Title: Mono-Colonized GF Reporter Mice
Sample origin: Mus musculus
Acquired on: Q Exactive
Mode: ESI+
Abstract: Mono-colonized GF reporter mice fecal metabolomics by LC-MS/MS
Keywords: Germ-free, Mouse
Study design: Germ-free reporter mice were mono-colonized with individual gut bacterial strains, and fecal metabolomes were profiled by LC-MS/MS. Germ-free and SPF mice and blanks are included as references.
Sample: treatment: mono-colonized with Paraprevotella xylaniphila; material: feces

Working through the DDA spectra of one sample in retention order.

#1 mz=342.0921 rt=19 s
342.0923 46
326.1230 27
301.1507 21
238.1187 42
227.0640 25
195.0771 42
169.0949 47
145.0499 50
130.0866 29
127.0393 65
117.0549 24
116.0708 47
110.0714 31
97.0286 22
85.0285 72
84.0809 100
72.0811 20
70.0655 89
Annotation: Ion C11H17N3NaO8+, likely [M+Na]+ of C11H17N3O8; structure open. Another ion of the same compound would help confirm this.
Peaks: 342.0923 precursor; 227.0640 C7H12N2NaO5+; 195.0771 C9H11N2O3+; 169.0949 C6H14N2NaO2+; 145.0499 C6H9O4+; 130.0866 C6H12NO2+; 127.0393 C6H7O3+; 117.0549 C5H9O3+; 116.0708 C5H10NO2+; 110.0714 C5H8N3+; 97.0286 C5H5O2+; 85.0285 C4H5O2+; 84.0809 C5H10N+; 72.0811 C4H10N+; 70.0655 C4H8N+

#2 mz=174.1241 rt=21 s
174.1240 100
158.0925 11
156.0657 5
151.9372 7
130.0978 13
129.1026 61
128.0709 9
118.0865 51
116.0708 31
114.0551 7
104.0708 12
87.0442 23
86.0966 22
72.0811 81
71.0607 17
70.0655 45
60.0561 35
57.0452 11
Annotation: Ion C7H16N3O2+, likely [M+H]+ of C7H15N3O2; structure open. Likely class: Carboxylic acids and derivatives.
Peaks: 174.1240 precursor; 158.0925 C6H12N3O2+; 130.0978 C5H12N3O+; 129.1026 C6H13N2O+; 128.0709 C6H10NO2+; 118.0865 C5H12NO2+; 116.0708 C5H10NO2+; 114.0551 C5H8NO2+; 104.0708 C4H10NO2+; 87.0442 C4H7O2+; 86.0966 C5H12N+; 72.0811 C4H10N+; 71.0607 C3H7N2+; 70.0655 C4H8N+; 57.0452 C2H5N2+
Possible structures for C7H15N3O2 [M+H]+ (probability): CN=C(N)NC(C(=O)O)C(C)C (in silico): 0.05; CN=C(NC)NCCCC(=O)O (in silico): 0.04; NIO, CC(=N)NCCCC(N)C(=O)O: 0.04; not listed: 0.87

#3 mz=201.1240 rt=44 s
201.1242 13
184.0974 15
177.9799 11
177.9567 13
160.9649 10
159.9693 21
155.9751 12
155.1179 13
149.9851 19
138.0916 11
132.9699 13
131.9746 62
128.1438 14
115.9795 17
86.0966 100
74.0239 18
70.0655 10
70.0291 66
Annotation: Composition C9H17N2O3+; not identified further. Likely class: Carboxylic acids and derivatives. Possibly formed in the source.
Peaks: 201.1242 precursor; 184.0974 C9H14NO3+; 155.1179 C8H15N2O+; 138.0916 C8H12NO+; 86.0966 C5H12N+; 74.0239 C2H4NO2+; 70.0655 C4H8N+; 70.0291 C3H4NO+

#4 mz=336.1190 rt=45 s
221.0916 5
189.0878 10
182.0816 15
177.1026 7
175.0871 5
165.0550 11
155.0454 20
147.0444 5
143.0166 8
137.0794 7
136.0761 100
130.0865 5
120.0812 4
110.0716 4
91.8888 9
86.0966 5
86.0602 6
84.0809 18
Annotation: Tentative composition C15H18N3O6+.
Peaks: 221.0916 C11H13N2O3+; 189.0878 C7H13N2O4+; 182.0816 C9H12NO3+; 177.1026 C10H13N2O+; 175.0871 C10H11N2O+; 165.0550 C9H9O3+; 155.0454 C6H7N2O3+; 147.0444 C9H7O2+; 136.0761 C8H10NO+; 130.0865 C6H12NO2+; 120.0812 C8H10N+; 110.0716 C5H8N3+; 86.0966 C5H12N+; 86.0602 C4H8NO+; 84.0809 C5H10N+
Possible structures for C15H19N3O7 [M+H-H2O]+ (probability): Asp-Gly-Tyr, NC(CC(=O)O)C(=O)NCC(=O)NC(Cc1ccc(O)cc1)C(=O)O: 0.11; not listed: 0.89

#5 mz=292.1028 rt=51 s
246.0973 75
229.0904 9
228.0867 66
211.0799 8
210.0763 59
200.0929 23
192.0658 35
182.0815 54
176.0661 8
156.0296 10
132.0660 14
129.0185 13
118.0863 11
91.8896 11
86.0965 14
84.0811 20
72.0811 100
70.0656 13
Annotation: Composition C11H18NO8+; not identified further. Likely class: Carboxylic acids and derivatives.
Peaks: 246.0973 C10H16NO6+; 228.0867 C10H14NO5+; 210.0763 C10H12NO4+; 200.0929 C9H14NO4+; 192.0658 C10H10NO3+; 182.0815 C9H12NO3+; 156.0296 C6H6NO4+; 132.0660 C5H10NO3+; 129.0185 C5H5O4+; 118.0863 C5H12NO2+; 86.0965 C5H12N+; 84.0811 C5H10N+; 72.0811 C4H10N+; 70.0656 C4H8N+

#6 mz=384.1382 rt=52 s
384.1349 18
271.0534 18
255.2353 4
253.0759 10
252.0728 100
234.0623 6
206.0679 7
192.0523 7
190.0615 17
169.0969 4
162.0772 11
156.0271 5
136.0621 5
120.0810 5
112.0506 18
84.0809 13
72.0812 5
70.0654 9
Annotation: Ion C14H23N3NaO8+, likely [M+Na]+ of C14H23N3O8; structure open. Likely class: Polypeptides. Another ion of the same compound would help confirm this.
Peaks: 384.1349 precursor; 271.0534 C8H12N2NaO7+; 252.0728 C8H14NO8+; 234.0623 C8H12NO7+; 190.0615 C9H8N3O2+; 162.0772 C6H12NO4+; 156.0271 C4H7NNaO4+; 120.0810 C8H10N+; 112.0506 C4H6N3O+; 84.0809 C5H10N+; 72.0812 C4H10N+; 70.0654 C4H8N+

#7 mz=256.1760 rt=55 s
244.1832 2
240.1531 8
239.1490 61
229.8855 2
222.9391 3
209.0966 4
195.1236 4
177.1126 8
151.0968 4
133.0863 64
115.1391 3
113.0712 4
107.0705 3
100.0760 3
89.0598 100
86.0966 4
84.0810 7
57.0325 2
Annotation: [M+NH4]+ of C10H22O6: pentaethylene glycol, OCCOCCOCCOCCOCCO. Likely class: Organooxygen compounds.
Peaks: 239.1490 C10H23O6+; 177.1126 C8H17O4+ from *CCOCCOCCOCCO; 133.0863 C6H13O3+ from *CCOCCOCCO; 89.0598 C4H9O2+ from *CCOCCO
Possible structures for C10H22O6 [M+NH4]+ (probability): pentaethylene glycol, OCCOCCOCCOCCOCCO: 0.90; not listed: 0.10

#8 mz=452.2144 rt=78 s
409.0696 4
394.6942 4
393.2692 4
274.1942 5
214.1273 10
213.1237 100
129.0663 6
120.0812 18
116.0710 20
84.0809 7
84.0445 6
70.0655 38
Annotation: Ion C20H30N5O7+, likely [M+H]+ of C20H29N5O7; structure open. Likely class: Polypeptides.
Peaks: 213.1237 C10H17N2O3+; 129.0663 C5H9N2O2+; 120.0812 C8H10N+; 116.0710 C5H10NO2+; 84.0809 C5H10N+; 84.0445 C4H6NO+; 70.0655 C4H8N+
Possible structures for C20H29N5O7 [M+H]+ (probability): NC(=O)CCC(NC(=O)C1CCC(=O)N1)C(=O)N1CCCC1C(=O)N1CCCC1C(=O)O (in silico): 0.21; not listed: 0.79

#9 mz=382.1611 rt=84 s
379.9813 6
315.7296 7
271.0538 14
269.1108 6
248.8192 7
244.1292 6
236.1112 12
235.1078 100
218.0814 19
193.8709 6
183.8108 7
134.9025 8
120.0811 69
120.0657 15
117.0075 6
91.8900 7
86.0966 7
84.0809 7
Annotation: Ion C17H24N3O7+, likely [M+H]+ of C17H23N3O7; structure open. Likely class: Polypeptides.
Peaks: 244.1292 C10H18N3O4+; 235.1078 C12H15N2O3+; 218.0814 C12H12NO3+; 120.0811 C8H10N+; 120.0657 C4H10NO3+; 86.0966 C5H12N+; 84.0809 C5H10N+
Possible structures for C17H23N3O7 [M+H]+ (probability): Asp-Phe-Thr, CC(O)C(NC(=O)C(Cc1ccccc1)NC(=O)C(N)CC(=O)O)C(=O)O: 0.11; Phe-Asp-Thr, CC(O)C(NC(=O)C(CC(=O)O)NC(=O)C(N)Cc1ccccc1)C(=O)O: 0.05; not listed: 0.84

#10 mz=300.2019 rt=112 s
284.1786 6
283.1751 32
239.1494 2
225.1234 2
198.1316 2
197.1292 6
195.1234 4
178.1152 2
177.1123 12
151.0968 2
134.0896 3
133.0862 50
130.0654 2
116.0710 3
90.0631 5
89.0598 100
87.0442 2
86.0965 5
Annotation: [M+NH4]+ of C12H26O7: Hexaethylene glycol, OCCOCCOCCOCCOCCOCCO. Likely class: Organooxygen compounds.
Peaks: 283.1751 C12H27O7+; 133.0862 C6H13O3+ from *CCOCCOCCO; 89.0598 C4H9O2+ from *CCOCCO
Possible structures for C12H26O7 [M+NH4]+ (probability): Hexaethylene glycol, OCCOCCOCCOCCOCCOCCO: 0.92; not listed: 0.08

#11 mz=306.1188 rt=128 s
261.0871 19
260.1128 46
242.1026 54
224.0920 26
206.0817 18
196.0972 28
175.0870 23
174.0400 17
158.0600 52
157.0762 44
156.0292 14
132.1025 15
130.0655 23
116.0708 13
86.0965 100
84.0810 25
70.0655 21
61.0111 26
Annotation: Composition C12H20NO8+; not identified further. Likely class: Carboxylic acids and derivatives.
Peaks: 260.1128 C11H18NO6+; 242.1026 C11H16NO5+; 224.0920 C11H14NO4+; 206.0817 C11H12NO3+; 196.0972 C10H14NO3+; 174.0400 C6H8NO5+; 158.0600 C10H8NO+; 156.0292 C6H6NO4+; 132.1025 C6H14NO2+; 130.0655 C9H8N+; 116.0708 C5H10NO2+; 86.0965 C5H12N+; 84.0810 C5H10N+; 70.0655 C4H8N+

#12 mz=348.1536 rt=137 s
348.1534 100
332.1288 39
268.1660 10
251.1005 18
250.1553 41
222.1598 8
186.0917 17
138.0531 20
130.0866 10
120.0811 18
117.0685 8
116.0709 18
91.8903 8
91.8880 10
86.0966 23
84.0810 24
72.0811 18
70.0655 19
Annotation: Composition C15H23N3NaO5+; not identified further. Likely class: Carboxylic acids and derivatives. Another ion of the same compound would help confirm this.
Peaks: 348.1534 precursor; 268.1660 C13H22N3O3+; 251.1005 C10H16N2NaO4+; 250.1553 C13H20N3O2+; 222.1598 C12H20N3O+; 186.0917 C12H12NO+; 138.0531 C5H9NNaO2+; 130.0866 C6H12NO2+; 120.0811 C8H10N+; 116.0709 C5H10NO2+; 86.0966 C5H12N+; 84.0810 C5H10N+; 72.0811 C4H10N+; 70.0655 C4H8N+

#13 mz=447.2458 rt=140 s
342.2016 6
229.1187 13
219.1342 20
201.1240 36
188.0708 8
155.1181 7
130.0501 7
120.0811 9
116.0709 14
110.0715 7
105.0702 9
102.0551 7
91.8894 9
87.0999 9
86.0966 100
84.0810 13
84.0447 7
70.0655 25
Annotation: Ion C19H35N4O8+, likely [M+H]+ of C19H34N4O8; structure open. Likely class: Polypeptides.
Peaks: 342.2016 C16H28N3O5+; 229.1187 C10H17N2O4+; 219.1342 C9H19N2O4+; 201.1240 C9H17N2O3+; 188.0708 C11H10NO2+; 155.1181 C8H15N2O+; 130.0501 C5H8NO3+; 120.0811 C8H10N+; 116.0709 C5H10NO2+; 110.0715 C5H8N3+; 105.0702 C8H9+; 102.0551 C4H8NO2+; 86.0966 C5H12N+; 84.0810 C5H10N+; 84.0447 C4H6NO+; 70.0655 C4H8N+
Possible structures for C19H34N4O8 [M+H]+ (probability): CCC(C)C(NC(=O)C(CCC(=O)O)NC(=O)C(N)C(C)C)C(=O)NC(CO)C(=O)O (in silico): 0.16; not listed: 0.84

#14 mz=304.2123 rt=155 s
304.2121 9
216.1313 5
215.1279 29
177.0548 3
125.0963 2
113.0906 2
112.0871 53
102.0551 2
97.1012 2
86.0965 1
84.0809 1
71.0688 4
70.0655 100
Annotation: No confident match or formula.

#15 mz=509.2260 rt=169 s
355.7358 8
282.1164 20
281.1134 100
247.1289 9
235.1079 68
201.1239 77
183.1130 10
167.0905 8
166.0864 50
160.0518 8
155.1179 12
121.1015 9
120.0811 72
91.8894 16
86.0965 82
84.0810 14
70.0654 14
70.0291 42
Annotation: Ion C23H33N4O9+, likely [M+H]+ of C23H32N4O9; structure open. Likely class: Polypeptides.
Peaks: 281.1134 C13H17N2O5+; 247.1289 C10H19N2O5+; 235.1079 C12H15N2O3+; 201.1239 C9H17N2O3+; 183.1130 C9H15N2O2+; 166.0864 C9H12NO2+; 155.1179 C8H15N2O+; 121.1015 C9H13+; 120.0811 C8H10N+; 86.0965 C5H12N+; 84.0810 C5H10N+; 70.0654 C4H8N+; 70.0291 C3H4NO+

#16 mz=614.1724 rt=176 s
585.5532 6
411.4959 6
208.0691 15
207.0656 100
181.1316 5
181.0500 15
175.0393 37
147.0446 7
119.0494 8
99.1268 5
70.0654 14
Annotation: Composition C26H32NO16+; not identified further.
Peaks: 207.0656 C11H11O4+; 181.0500 C9H9O4+; 175.0393 C10H7O3+; 147.0446 C9H7O2+; 119.0494 C8H7O+

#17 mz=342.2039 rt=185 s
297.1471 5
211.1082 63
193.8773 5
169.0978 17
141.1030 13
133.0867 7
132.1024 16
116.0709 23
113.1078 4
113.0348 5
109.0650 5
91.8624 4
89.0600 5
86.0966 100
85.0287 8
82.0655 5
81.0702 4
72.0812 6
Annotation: Ion C16H28N3O5+, likely [M+H]+ of C16H27N3O5; structure open. Likely class: Carboxylic acids and derivatives.
Peaks: 211.1082 C10H15N2O3+; 169.0978 C8H13N2O2+; 141.1030 C7H13N2O+; 133.0867 C6H13O3+; 132.1024 C6H14NO2+; 116.0709 C5H10NO2+; 113.0348 C4H5N2O2+; 109.0650 C7H9O+; 89.0600 C4H9O2+; 86.0966 C5H12N+; 85.0287 C4H5O2+; 82.0655 C5H8N+; 81.0702 C6H9+; 72.0812 C4H10N+

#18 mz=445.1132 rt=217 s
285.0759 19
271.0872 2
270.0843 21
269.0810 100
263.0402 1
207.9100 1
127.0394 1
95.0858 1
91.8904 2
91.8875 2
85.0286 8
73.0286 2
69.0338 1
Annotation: Ion C22H21O10+, likely [M+H]+ of C22H20O10; structure open. Likely class: Flavonoids.
Peaks: 285.0759 C16H13O5+; 269.0810 C16H13O4+; 85.0286 C4H5O2+

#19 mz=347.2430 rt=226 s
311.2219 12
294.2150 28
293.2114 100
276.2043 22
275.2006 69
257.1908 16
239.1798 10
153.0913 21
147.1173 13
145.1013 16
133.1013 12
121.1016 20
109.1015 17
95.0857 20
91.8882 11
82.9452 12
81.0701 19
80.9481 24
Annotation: Ion C18H35O6+, likely [M+H]+ of C18H34O6; structure open.
Peaks: 311.2219 C18H31O4+; 293.2114 C18H29O3+; 275.2006 C18H27O2+; 257.1908 C18H25O+; 153.0913 C9H13O2+; 147.1173 C11H15+; 145.1013 C11H13+; 133.1013 C10H13+; 121.1016 C9H13+; 109.1015 C8H13+; 95.0857 C7H11+; 81.0701 C6H9+

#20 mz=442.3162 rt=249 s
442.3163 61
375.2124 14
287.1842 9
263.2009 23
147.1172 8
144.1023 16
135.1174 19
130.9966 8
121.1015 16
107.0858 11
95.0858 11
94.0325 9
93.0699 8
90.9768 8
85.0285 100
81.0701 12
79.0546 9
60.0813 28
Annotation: Fragments are those of a acylcarnitine. Mass fits CAR 17:2;O2, C24H43NO6, as [M+H]+.
Peaks: 442.3163 precursor; 287.1842 C15H27O5+; 263.2009 C17H27O2+; 147.1172 C11H15+; 144.1023 C7H14NO2+; 135.1174 C10H15+; 121.1015 C9H13+; 107.0858 C8H11+; 95.0858 C7H11+; 93.0699 C7H9+; 85.0285 C4H5O2+; 81.0701 C6H9+; 79.0546 C6H7+; 60.0813 C3H10N+

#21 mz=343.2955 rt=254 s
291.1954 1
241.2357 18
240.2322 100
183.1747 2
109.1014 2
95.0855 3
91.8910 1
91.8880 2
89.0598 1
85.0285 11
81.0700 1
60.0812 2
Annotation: Composition C19H39N2O3+; not identified further. Likely class: Carboxylic acids and derivatives.
Peaks: 240.2322 C15H30NO+; 85.0285 C4H5O2+

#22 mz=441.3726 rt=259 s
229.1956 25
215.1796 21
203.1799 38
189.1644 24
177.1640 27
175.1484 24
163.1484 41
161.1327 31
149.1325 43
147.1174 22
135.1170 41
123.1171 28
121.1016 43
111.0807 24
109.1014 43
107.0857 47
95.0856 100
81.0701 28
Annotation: Composition C30H49O2+; not identified further. Likely class: Prenol lipids.
Peaks: 229.1956 C17H25+; 215.1796 C16H23+; 203.1799 C15H23+; 189.1644 C14H21+; 177.1640 C13H21+; 175.1484 C13H19+; 163.1484 C12H19+; 161.1327 C12H17+; 149.1325 C11H17+; 147.1174 C11H15+; 135.1170 C10H15+; 123.1171 C9H15+; 121.1016 C9H13+; 111.0807 C7H11O+; 109.1014 C8H13+; 107.0857 C8H11+; 95.0856 C7H11+; 81.0701 C6H9+

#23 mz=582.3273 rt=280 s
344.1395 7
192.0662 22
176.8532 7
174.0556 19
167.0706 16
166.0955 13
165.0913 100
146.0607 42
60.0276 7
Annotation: No confident match or formula.

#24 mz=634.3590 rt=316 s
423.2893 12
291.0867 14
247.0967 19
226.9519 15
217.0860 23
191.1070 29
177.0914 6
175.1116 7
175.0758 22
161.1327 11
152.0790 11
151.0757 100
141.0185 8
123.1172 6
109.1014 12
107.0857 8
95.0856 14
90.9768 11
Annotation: Ion C34H52NO10+, likely [M+NH4]+ of C34H48O10; structure open.
Peaks: 423.2893 C28H39O3+; 291.0867 C15H15O6+; 247.0967 C14H15O4+; 217.0860 C13H13O3+; 191.1070 C12H15O2+; 177.0914 C11H13O2+; 175.1116 C12H15O+; 175.0758 C11H11O2+; 161.1327 C12H17+; 151.0757 C9H11O2+; 141.0185 C6H5O4+; 123.1172 C9H15+; 109.1014 C8H13+; 107.0857 C8H11+; 95.0856 C7H11+

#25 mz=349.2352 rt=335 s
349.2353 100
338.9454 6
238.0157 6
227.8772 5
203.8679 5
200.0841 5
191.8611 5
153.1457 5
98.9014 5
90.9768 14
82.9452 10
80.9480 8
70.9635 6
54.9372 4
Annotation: Not annotated.

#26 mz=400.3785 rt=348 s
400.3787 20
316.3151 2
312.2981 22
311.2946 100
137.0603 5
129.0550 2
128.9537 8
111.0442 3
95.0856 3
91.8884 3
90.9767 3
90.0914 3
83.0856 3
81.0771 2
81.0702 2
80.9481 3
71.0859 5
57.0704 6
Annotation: Composition C24H50NO3+; not identified further.
Peaks: 400.3787 precursor; 311.2946 C20H39O2+; 71.0859 C5H11+; 57.0704 C4H9+
Possible structures for C24H50NO3 [M]+ (probability): 2-hydroxyethyl-dimethyl-(2-octadecanoyloxyethyl)azanium, CCCCCCCCCCCCCCCCCC(=O)OCC[N+](C)(C)CCO: 0.42; not listed: 0.58
